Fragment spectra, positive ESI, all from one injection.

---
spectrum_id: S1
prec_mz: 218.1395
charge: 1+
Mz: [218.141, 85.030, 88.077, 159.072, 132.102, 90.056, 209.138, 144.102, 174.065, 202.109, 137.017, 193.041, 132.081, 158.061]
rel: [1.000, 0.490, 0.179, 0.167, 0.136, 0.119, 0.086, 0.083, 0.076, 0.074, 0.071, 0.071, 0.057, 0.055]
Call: The ion is C10H20NO4+. Confidence 0.98. Elutes at 27 s.
Peak formulas, by exact mass: 85.030 = C4H5O2+ loss of C6H15NO2; 88.077 = C4H10NO+ loss of C6H10O3; 90.056 = C3H8NO2+ loss of C7H12O2; 132.081 = C9H10N+ loss of CH10O4; 132.102 = C6H14NO2+ loss of C4H6O2; 144.102 = C7H14NO2+ loss of C3H6O2; 218.141 = precursor

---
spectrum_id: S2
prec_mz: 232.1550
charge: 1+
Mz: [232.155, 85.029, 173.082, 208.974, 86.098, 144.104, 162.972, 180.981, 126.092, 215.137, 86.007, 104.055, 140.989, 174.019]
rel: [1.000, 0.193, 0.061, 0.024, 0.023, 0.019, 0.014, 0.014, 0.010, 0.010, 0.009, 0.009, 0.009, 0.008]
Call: [M+H]+ of CAR 4:0, C11H21NO4 (rule-based lipid annotation). Elutes at 58 s.
Peak formulas, by exact mass: 85.029 = C4H5O2+ loss of C7H17NO2; 126.092 = C7H12NO+ loss of C4H10O3; 173.082 = C8H13O4+ loss of C3H9N; 232.155 = precursor

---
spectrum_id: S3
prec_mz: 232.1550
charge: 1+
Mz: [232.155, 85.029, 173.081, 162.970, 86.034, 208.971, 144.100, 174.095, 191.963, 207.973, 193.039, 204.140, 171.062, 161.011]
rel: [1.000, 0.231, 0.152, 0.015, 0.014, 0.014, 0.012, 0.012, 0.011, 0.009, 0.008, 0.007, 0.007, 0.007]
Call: The ion is C11H22NO4+. Likely class: Fatty Acyls. Confidence 1.00. Elutes at 73 s.
Peak formulas, by exact mass: 85.029 = C4H5O2+ loss of C7H17NO2; 173.081 = C8H13O4+ loss of C3H9N; 232.155 = precursor

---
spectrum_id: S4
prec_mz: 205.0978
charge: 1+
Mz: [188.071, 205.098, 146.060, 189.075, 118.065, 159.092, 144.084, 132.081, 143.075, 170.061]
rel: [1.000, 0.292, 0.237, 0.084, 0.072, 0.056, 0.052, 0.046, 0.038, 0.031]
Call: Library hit: Tryptophan; C11H12N2O2; [M+H]+; c1ccc2[nH]cc(CC(N)C(=O)O)c2c1. Alternative with the same formula: O=C(O)CNCc1c[nH]c2ccccc12. Compound class: Organoheterocyclic compounds > Indoles and derivatives. Elutes at 75 s.
Peak formulas, by exact mass: 118.065 = C8H8N+ loss of C3H5NO2; 132.081 = C9H10N+ loss of C2H3NO2; 146.060 = C9H8NO+ loss of C2H5NO; 159.092 = C10H11N2+ loss of CH2O2; 170.061 = C11H8NO+ loss of H2O + NH3; 188.071 = C11H10NO2+ loss of NH3; 205.098 = precursor

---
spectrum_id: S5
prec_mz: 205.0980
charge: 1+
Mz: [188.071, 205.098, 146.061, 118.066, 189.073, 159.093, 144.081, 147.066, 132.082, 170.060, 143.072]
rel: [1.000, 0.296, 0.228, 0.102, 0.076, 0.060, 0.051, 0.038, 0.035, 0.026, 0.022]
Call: Putatively Tryptophan (C11H12N2O2, [M+H]+): NC(Cc1c[nH]c2ccccc12)C(=O)O Alternative with the same formula: O=C(O)CNCc1c[nH]c2ccccc12. Class: Indoles and derivatives. Elutes at 76 s.
Peak formulas, by exact mass: 118.066 = C8H8N+ loss of C3H5NO2; 132.082 = C9H10N+ loss of C2H3NO2; 144.081 = C10H10N+ loss of CH3NO2; 146.061 = C9H8NO+ loss of C2H5NO; 159.093 = C10H11N2+ loss of CH2O2; 170.060 = C11H8NO+ loss of H2O + NH3; 188.071 = C11H10NO2+ loss of NH3; 205.098 = precursor

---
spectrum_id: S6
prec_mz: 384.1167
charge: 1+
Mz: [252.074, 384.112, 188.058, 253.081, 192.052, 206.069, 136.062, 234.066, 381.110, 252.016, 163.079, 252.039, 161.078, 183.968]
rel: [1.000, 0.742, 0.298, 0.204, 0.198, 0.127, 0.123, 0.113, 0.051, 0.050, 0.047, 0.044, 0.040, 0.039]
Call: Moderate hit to S-N6-succinyladenosine, O=C(O)CC(Nc1ncnc2c1ncn2C1OC(CO)C(O)C1O)C(=O)O; C14H17N5O8 as [M+H]+. The formula is firmer than the structure. Belongs to Purine nucleosides. Elutes at 98 s.
Peak formulas, by exact mass: 136.062 = C5H6N5+; 188.058 = C8H6N5O+ loss of C6H12O7; 206.069 = C8H8N5O2+ loss of C6H10O6; 252.074 = C9H10N5O4+ loss of C5H8O4

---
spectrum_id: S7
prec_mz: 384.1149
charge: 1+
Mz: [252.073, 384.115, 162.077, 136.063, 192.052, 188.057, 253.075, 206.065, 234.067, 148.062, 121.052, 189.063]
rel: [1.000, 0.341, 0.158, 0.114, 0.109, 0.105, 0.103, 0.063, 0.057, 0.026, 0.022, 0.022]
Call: Putatively S-N6-succinyladenosine (C14H17N5O8, [M+H]+): O=C(O)CC(Nc1ncnc2c1ncn2C1OC(CO)C(O)C1O)C(=O)O Isomers are not excluded. (Nucleosides, nucleotides, and analogues / Purine nucleosides). Elutes at 110 s.
Peak formulas, by exact mass: 136.063 = C5H6N5+ protonated adenine; 148.062 = C6H6N5+; 162.077 = C6H12NO4+; 188.057 = C8H6N5O+ loss of C6H12O7; 192.052 = C6H10NO6+ loss of C8H8N4O2; 384.115 = precursor

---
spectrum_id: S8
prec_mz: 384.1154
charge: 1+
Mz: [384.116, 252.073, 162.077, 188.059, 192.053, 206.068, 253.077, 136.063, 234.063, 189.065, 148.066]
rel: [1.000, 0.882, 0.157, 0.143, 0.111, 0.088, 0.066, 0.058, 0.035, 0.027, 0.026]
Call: S-N6-succinyladenosine, C14H17N5O8, [M+H]+, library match (level 2). SMILES O=C(O)CC(Nc1ncnc2c1ncn2C1OC(CO)C(O)C1O)C(=O)O Regioisomers cannot be ruled out by MS2. (Nucleosides, nucleotides, and analogues / Purine nucleosides). Elutes at 112 s.
Peak formulas, by exact mass: 188.059 = C10H8N2O2+•; 192.053 = C7H6N5O2+ loss of C7H12O6; 206.068 = C8H8N5O2+ loss of C6H10O6; 234.063 = C9H8N5O3+ loss of C5H10O5; 252.073 = C8H14NO8+ loss of C6H4N4; 384.116 = precursor

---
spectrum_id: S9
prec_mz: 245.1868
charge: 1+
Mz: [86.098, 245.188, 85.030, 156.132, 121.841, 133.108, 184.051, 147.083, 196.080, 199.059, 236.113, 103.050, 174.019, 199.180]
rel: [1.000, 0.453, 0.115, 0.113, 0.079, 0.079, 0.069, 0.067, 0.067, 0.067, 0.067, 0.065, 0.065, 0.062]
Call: Ion C12H25N2O3+, likely [M+H]+ of C12H24N2O3; structure open. Likely class: Carboxylic acids and derivatives. Confidence 0.90. Elutes at 201 s.
Chance of each structure for C12H24N2O3 [M+H]+: Leucylleucine, CC(C)CC(N)C(=O)NC(CC(C)C)C(=O)O 0.17; H-Leu-Ile-OH, CCC(C)C(NC(=O)C(N)CC(C)C)C(=O)O 0.09; H-Ile-Leu-OH, CCC(C)C(N)C(=O)NC(CC(C)C)C(=O)O 0.03; other 0.71
Peak formulas, by exact mass: 85.030 = C4H5O2+ loss of C8H20N2O; 86.098 = C5H12N+ loss of C7H13NO3; 103.050 = C3H7N2O2+ loss of C9H18O; 245.188 = precursor

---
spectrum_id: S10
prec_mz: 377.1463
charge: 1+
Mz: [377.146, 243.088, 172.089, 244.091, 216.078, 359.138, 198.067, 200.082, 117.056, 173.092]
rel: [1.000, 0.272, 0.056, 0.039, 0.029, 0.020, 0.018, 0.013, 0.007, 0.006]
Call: Level 2: Riboflavin | C17H20N4O6 | [M+H]+ | Cc1cc2nc3c(=O)[nH]c(=O)nc-3n(CC(O)C(O)C(O)CO)c2cc1C. Belongs to Organoheterocyclic compounds / Pteridines and derivatives. Elutes at 215 s.
Peak formulas, by exact mass: 117.056 = C5H9O3+; 172.089 = C10H10N3+; 198.067 = C11H8N3O+ loss of C6H13NO5; 359.138 = C17H19N4O5+ loss of H2O; 377.146 = precursor

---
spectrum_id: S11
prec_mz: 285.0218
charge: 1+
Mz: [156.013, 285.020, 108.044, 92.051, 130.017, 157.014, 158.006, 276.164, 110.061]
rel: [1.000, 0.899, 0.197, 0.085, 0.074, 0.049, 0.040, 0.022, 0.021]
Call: Level 2: Sulfachloropyridazine | C10H9ClN4O2S | [M+H]+ | Nc1ccc(S(=O)(=O)Nc2ccc(Cl)nn2)cc1 The spectrum does not separate it from Sulfaclozine (Nc1ccc(S(=O)(=O)Nc2cncc(Cl)n2)cc1). Belongs to Benzene and substituted derivatives. Elutes at 231 s.
Peak formulas, by exact mass: 108.044 = C4H4N4+•; 110.061 = C6H8NO+ loss of C4H2ClN3OS; 130.017 = C4H5ClN3+ loss of C6H5NO2S; 156.013 = C6H6NO2S+ loss of C4H4ClN3; 285.020 = precursor

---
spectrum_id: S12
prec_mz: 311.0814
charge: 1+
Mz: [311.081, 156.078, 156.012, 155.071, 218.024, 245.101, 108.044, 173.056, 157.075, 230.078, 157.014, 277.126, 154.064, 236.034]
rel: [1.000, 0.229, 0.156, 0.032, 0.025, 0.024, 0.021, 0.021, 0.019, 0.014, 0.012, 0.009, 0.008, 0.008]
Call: Tentative: Sulfadimethoxine (C12H14N4O4S, [M+H]+), COc1cc(NS(=O)(=O)c2ccc(N)cc2)nc(OC)n1, or a close isomer. The spectrum does not separate it from Sulfadoxine (COc1ncnc(NS(=O)(=O)c2ccc(N)cc2)c1OC). Class: Benzenoids > Benzene and substituted derivatives. Elutes at 289 s.
Peak formulas, by exact mass: 108.044 = C6H6NO+; 155.071 = C8H11O3+ loss of C4H4N4OS; 156.012 = C6H6NO2S+ loss of C6H9N3O2; 156.078 = C6H10N3O2+ loss of C6H5NO2S; 173.056 = C6H9N2O4+ loss of C6H6N2S; 218.024 = C6H8N3O4S+ loss of C6H7N; 311.081 = precursor

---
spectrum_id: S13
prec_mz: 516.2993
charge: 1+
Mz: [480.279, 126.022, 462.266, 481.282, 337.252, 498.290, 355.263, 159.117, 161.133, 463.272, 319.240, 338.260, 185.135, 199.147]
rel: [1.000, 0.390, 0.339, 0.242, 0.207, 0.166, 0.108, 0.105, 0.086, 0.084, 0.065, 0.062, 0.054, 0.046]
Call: taurohyocholic acid, CC(CCC(=O)NCCS(=O)(=O)O)C1CCC2C3C(O)C(O)C4CC(O)CCC4(C)C3CCC12C or a close isomer (C26H45NO7S, [M+H]+). Likely class: Steroids and steroid derivatives. Confidence 0.94. Elutes at 309 s.
Chance of each structure for C26H45NO7S [M+H]+: taurohyocholic acid, CC(CCC(=O)NCCS(=O)(=O)O)C1CCC2C3C(O)C(O)C4CC(O)CCC4(C)C3CCC12C 0.41; CC(CCC(=O)NCCS(=O)(=O)O)C1CCC2C3CC(O)C4CC(O)CCC4(C)C3CC(O)C12C 0.07; CC(CCC(=O)NCCS(=O)(=O)O)C1CCC2C3(O)CCC4CC(O)CCC4(C)C3CC(O)C12C 0.05; other 0.47
Peak formulas, by exact mass: 126.022 = C2H8NO3S+; 159.117 = C12H15+; 161.133 = C12H17+; 355.263 = C24H35O2+ loss of C2H11NO5S; 480.279 = C26H42NO5S+ loss of 2 H2O; 498.290 = C26H44NO6S+ loss of H2O

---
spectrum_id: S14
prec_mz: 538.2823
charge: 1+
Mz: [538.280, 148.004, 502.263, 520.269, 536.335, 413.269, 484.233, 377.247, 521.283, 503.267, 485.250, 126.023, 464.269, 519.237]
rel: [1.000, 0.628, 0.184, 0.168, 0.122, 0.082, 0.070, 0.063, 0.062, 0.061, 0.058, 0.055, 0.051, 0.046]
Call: The ion is C26H45NNaO7S+. Likely class: Steroids and steroid derivatives. Confidence 1.00. Elutes at 309 s.
Peak formulas, by exact mass: 126.023 = C2H8NO3S+; 413.269 = C24H38NaO4+ loss of C2H7NO3S; 538.280 = precursor

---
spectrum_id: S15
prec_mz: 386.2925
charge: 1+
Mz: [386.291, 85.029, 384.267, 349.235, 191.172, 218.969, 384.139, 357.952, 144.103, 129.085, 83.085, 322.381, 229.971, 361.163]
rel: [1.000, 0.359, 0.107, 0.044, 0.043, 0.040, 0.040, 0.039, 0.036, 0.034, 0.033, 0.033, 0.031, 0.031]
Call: [M+H]+ of CAR 14:1;O, C21H39NO5 (rule-based lipid annotation). Only the carbons, unsaturation and extra oxygens of the chain are known. Elutes at 388 s.
Peak formulas, by exact mass: 85.029 = C4H5O2+; 144.103 = C7H14NO2+; 386.291 = precursor

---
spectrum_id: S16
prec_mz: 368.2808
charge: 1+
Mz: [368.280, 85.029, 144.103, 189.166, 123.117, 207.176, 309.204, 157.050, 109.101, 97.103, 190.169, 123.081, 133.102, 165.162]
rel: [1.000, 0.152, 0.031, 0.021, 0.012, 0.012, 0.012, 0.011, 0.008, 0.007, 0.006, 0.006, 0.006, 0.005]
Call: The ion is C21H38NO4+. Likely class: Fatty Acyls. Confidence 1.00. Elutes at 414 s.
Peak formulas, by exact mass: 85.029 = C4H5O2+; 109.101 = C8H13+; 123.081 = C8H11O+; 123.117 = C9H15+; 133.102 = C10H13+; 144.103 = C7H14NO2+; 157.050 = C7H9O4+; 207.176 = C14H23O+ loss of C7H15NO3; 368.280 = precursor

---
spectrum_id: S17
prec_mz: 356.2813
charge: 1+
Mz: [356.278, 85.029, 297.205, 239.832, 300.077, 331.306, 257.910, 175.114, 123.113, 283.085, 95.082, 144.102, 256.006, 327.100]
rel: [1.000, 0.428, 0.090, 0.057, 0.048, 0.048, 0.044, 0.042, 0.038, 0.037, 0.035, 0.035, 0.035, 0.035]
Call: acylcarnitine; CAR 13:1; C20H37NO4; [M+H]+. Elutes at 416 s.
Peak formulas, by exact mass: 85.029 = C4H5O2+; 144.102 = C7H14NO2+; 356.278 = precursor

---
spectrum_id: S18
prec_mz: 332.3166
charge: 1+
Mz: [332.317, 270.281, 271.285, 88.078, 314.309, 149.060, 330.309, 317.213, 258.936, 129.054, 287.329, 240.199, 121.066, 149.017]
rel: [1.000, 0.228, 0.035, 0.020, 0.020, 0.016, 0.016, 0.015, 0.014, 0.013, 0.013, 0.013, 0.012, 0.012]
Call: The ion is C19H42NO3+. Confidence 0.93. Elutes at 419 s.
Peak formulas, by exact mass: 270.281 = C17H36NO+ loss of C2H6O2; 332.317 = precursor

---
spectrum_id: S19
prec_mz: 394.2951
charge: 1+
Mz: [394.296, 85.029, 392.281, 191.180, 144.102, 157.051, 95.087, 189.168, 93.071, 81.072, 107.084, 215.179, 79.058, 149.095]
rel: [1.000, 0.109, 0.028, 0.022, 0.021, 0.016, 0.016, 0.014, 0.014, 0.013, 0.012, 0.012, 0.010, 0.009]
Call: The ion is C23H40NO4+. Likely class: Fatty Acyls. Confidence 1.00. Elutes at 439 s.
Peak formulas, by exact mass: 85.029 = C4H5O2+; 93.071 = C7H9+; 95.087 = C7H11+; 144.102 = C7H14NO2+; 157.051 = C7H9O4+; 191.180 = C14H23+; 394.296 = precursor

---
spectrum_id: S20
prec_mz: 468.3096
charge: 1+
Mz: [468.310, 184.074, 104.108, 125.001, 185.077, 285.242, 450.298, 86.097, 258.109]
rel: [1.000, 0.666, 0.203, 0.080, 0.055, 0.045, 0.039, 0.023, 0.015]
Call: Lipid: LPC 14:0 (C22H46NO7P, [M+H]+). Branching and the place of the chain on the backbone are not determined. Elutes at 448 s.
Peak formulas, by exact mass: 104.108 = C5H14NO+; 125.001 = C2H6O4P+; 184.074 = C5H15NO4P+; 468.310 = precursor

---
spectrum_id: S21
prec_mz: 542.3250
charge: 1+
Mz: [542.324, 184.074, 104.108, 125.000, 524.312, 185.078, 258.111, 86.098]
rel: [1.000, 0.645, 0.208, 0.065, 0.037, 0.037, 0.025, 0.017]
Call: Fragments are those of a lysophosphatidylcholine. Mass fits LPC 20:5, C28H48NO7P, as [M+H]+. The chain is known only by its carbons and double bonds. Elutes at 456 s.
Peak formulas, by exact mass: 104.108 = C5H14NO+; 125.000 = C2H6O4P+; 184.074 = C5H15NO4P+; 542.324 = precursor

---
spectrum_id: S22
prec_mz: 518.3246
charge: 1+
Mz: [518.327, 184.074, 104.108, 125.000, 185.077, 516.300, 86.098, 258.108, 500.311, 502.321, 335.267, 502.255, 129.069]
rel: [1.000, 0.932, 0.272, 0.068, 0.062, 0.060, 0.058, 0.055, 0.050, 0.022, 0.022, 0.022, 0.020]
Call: lysophosphatidylcholine; LPC 18:3; C26H48NO7P; [M+H]+. Double-bond position and branching are not determined. Elutes at 457 s.
Peak formulas, by exact mass: 86.098 = C5H12N+; 104.108 = C5H14NO+; 125.000 = C2H6O4P+; 184.074 = C5H15NO4P+; 518.327 = precursor

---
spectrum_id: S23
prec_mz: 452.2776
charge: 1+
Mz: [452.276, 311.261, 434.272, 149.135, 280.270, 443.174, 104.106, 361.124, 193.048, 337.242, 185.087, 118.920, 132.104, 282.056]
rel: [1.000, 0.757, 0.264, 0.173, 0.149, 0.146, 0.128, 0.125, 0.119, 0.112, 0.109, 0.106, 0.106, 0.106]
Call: Formula only (level 4): ion C21H43NO7P+; adduct uncertain. Elutes at 460 s.
Peak formulas, by exact mass: 311.261 = C19H35O3+ loss of C2H8NO4P; 452.276 = precursor

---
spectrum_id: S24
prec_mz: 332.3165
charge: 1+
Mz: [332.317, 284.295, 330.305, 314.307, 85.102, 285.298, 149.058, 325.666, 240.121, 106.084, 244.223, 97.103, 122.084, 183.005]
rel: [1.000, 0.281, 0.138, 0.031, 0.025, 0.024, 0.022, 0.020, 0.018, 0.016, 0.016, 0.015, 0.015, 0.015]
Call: The ion is C19H42NO3+. Confidence 0.92. Elutes at 471 s.
Peak formulas, by exact mass: 85.102 = C6H13+; 97.103 = C7H13+; 284.295 = C18H38NO+ loss of CH4O2; 314.307 = C19H40NO2+ loss of H2O; 332.317 = precursor

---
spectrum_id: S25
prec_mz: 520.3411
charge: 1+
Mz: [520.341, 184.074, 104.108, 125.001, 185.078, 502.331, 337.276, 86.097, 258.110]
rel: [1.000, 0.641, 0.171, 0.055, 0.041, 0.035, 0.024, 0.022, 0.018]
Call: [M+H]+ of LPC 18:2, C26H50NO7P (rule-based lipid annotation). The chain is known only by its carbons and double bonds. Elutes at 481 s.
Peak formulas, by exact mass: 104.108 = C5H14NO+; 125.001 = C2H6O4P+; 184.074 = C5H15NO4P+; 502.331 = C26H49NO6P+ loss of H2O; 520.341 = precursor

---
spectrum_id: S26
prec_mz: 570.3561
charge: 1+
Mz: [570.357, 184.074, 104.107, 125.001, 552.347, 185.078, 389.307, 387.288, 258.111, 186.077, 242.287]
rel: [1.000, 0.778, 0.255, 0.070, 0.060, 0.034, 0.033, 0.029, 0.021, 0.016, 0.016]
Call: Lipid: LPC 22:5 (C30H52NO7P, [M+H]+). Double-bond position and branching are not determined. Elutes at 503 s.
Peak formulas, by exact mass: 104.107 = C5H14NO+; 125.001 = C2H6O4P+; 184.074 = C5H15NO4P+; 389.307 = C25H41O3+ loss of C5H12NO4P; 552.347 = C30H51NO6P+ loss of H2O; 570.357 = precursor

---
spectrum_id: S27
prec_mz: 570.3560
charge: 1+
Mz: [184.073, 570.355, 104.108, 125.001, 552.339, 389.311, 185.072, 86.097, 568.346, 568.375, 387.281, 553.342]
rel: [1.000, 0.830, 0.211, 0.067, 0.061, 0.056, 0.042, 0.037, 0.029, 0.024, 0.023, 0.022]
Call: Lipid: LPC 22:5 (C30H52NO7P, [M+H]+). Double-bond position and branching are not determined. Elutes at 504 s.
Peak formulas, by exact mass: 104.108 = C5H14NO+; 125.001 = C2H6O4P+; 184.073 = C9H12O4+•; 570.355 = precursor

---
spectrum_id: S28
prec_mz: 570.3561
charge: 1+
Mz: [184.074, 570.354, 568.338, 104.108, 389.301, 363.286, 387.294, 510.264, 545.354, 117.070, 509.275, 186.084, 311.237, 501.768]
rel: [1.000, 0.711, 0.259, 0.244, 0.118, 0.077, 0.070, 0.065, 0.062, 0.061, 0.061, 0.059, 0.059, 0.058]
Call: Fragments are those of a lysophosphatidylcholine. Mass fits LPC 22:5, C30H52NO7P, as [M+H]+. Elutes at 505 s.
Peak formulas, by exact mass: 104.108 = C5H14NO+; 117.070 = C9H9+; 184.074 = C5H15NO4P+; 570.354 = precursor

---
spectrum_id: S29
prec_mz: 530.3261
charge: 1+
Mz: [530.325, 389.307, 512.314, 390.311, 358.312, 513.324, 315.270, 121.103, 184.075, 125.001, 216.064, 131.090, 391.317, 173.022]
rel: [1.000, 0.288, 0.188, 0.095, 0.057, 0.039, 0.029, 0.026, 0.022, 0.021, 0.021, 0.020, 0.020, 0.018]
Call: The ion is C27H49NO7P+. Likely class: Glycerophospholipids. Confidence 1.00. Elutes at 510 s.
Peak formulas, by exact mass: 121.103 = C9H13+; 125.001 = C2H6O4P+; 173.022 = C3H10O6P+; 184.075 = C5H15NO4P+; 216.064 = C5H15NO6P+; 315.270 = C22H35O+; 358.312 = C24H40NO+ loss of C3H9O6P; 389.307 = C25H41O3+ loss of C2H8NO4P; 512.314 = C27H47NO6P+ loss of H2O; 513.324 = C27H48NO6P+•; 530.325 = precursor

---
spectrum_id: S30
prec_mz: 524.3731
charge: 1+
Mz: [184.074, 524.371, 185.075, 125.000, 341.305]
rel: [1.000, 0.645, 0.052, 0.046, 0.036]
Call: The ion is C26H55NO7P+. Likely class: Glycerophospholipids. Confidence 1.00. Elutes at 532 s.
Peak formulas, by exact mass: 125.000 = C2H6O4P+; 184.074 = C5H15NO4P+; 524.371 = precursor

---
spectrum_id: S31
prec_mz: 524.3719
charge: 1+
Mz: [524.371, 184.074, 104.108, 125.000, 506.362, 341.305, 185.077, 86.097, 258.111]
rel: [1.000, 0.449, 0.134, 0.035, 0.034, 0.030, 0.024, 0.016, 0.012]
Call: Lipid: LPC 18:0 (C26H54NO7P, [M+H]+). Elutes at 545 s.
Peak formulas, by exact mass: 104.108 = C5H14NO+; 125.000 = C2H6O4P+; 184.074 = C5H15NO4P+; 341.305 = C21H41O3+ loss of C5H14NO4P; 506.362 = C26H53NO6P+ loss of H2O; 524.371 = precursor

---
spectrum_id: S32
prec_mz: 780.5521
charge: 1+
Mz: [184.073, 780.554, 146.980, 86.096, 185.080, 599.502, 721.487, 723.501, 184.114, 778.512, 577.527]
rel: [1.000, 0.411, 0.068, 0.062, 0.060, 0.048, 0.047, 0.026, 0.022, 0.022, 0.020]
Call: Ion C44H79NO8P+, likely [M+H]+ of C44H78NO8P; structure open. Likely class: Glycerophospholipids. Confidence 0.94. Elutes at 592 s.
Peak formulas, by exact mass: 86.096 = C5H12N+; 184.073 = C5H15NO4P+; 721.487 = C41H70O8P+ loss of C3H9N; 780.554 = precursor

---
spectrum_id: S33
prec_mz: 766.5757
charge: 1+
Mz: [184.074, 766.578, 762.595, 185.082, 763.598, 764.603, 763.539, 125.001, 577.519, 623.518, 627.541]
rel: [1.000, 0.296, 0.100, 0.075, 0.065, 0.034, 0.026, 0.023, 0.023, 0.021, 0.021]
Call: [M+H]+ of PC O-36:5, C44H80NO7P (rule-based lipid annotation). Elutes at 632 s.
Peak formulas, by exact mass: 184.074 = C5H15NO4P+; 185.082 = C9H13O4+; 766.578 = precursor

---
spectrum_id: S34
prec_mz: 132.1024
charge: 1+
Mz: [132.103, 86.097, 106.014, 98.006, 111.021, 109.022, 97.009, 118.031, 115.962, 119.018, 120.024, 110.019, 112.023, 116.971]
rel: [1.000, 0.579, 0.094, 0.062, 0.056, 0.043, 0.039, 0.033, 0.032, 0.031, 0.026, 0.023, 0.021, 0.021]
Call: Ion C6H14NO2+, likely [M+H]+ of C6H13NO2; structure open. Likely class: Carboxylic acids and derivatives. Confidence 0.96. Elutes at 689 s.
Chance of each structure for C6H13NO2 [M+H]+: Leucine, CC(C)CC(N)C(=O)O 0.25; Isoleucine, CCC(C)C(N)C(=O)O 0.07; other 0.68
Peak formulas, by exact mass: 86.097 = C5H12N+ loss of CH2O2; 132.103 = precursor

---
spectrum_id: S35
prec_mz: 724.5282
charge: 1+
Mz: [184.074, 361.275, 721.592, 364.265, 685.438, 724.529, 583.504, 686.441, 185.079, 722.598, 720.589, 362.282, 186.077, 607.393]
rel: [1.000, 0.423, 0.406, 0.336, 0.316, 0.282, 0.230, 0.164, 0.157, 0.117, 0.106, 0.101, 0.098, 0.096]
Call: The ion is C41H75NO7P+. Likely class: Glycerophospholipids. Confidence 0.98. Elutes at 716 s.
Peak formulas, by exact mass: 184.074 = C5H15NO4P+; 361.275 = C23H37O3+; 362.282 = C23H38O3+•; 364.265 = C25H34NO+; 724.529 = precursor

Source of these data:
Source: Mus musculus
Mass spectrometer: Bruker impact HD (Q-TOF)
Time: embryonic day 17.5
Material: placenta
Title: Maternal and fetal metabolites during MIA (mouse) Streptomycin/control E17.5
